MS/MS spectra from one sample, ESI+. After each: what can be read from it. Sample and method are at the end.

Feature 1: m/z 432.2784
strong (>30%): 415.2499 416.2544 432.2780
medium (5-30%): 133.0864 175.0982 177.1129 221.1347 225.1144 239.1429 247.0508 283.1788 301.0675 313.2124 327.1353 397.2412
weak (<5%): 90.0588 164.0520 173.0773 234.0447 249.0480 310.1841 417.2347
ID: Ion formula C18H42NO10+; adduct and structure open. Another ion of the same compound would help confirm this. Estimated probability 0.91. Retention 2.6 min.
Fragment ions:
  m/z 133.0864 C6H13O3+
  m/z 175.0982 C8H15O4+
  m/z 177.1129 C8H17O4+
  m/z 221.1347 C17H17+
  m/z 234.0447 C4H12NO10+
  m/z 397.2412 C18H37O9+ (H2O + NH3 lost)
  m/z 415.2499 C18H39O10+ (NH3 lost)
  m/z 432.2780 C18H42NO10+ precursor

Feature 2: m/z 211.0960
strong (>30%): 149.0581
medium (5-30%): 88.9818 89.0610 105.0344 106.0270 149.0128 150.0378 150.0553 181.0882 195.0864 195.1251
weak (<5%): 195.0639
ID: C11H15O4+; most likely C11H14O4 as [M+H]+. No structure assigned. Estimated probability 0.95. Retention 0.8 min.
Structure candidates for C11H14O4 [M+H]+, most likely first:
  2-(2-Hydroxyethoxy)ethyl benzoate, O=C(OCCOCCO)c1ccccc1, p=52%
  something else, p=48%
Fragment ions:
  m/z 89.0610 C4H9O2+
  m/z 105.0344 C7H5O+
  m/z 149.0581 C9H9O2+ (C2H6O2 lost)
  m/z 195.0639 C10H11O4+ (CH4 lost)

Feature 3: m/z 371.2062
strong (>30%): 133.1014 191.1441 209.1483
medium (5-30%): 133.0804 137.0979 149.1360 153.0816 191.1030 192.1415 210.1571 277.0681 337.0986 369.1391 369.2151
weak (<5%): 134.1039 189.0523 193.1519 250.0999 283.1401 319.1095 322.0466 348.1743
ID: Ion formula C19H31O7+; adduct and structure open. Estimated probability 0.95. Retention 3.0 min.
Fragment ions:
  m/z 133.1014 C10H13+
  m/z 137.0979 C9H13O+
  m/z 191.1441 C13H19O+

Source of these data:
Source: Homo sapiens
MS platform: maXis
Sample: material: skin swab; extract: 80% methanol; clinical group: deceased; treatment: decomposition of donor body outdoors; method: reverse phase C18, positive ESI, maXis II
Study: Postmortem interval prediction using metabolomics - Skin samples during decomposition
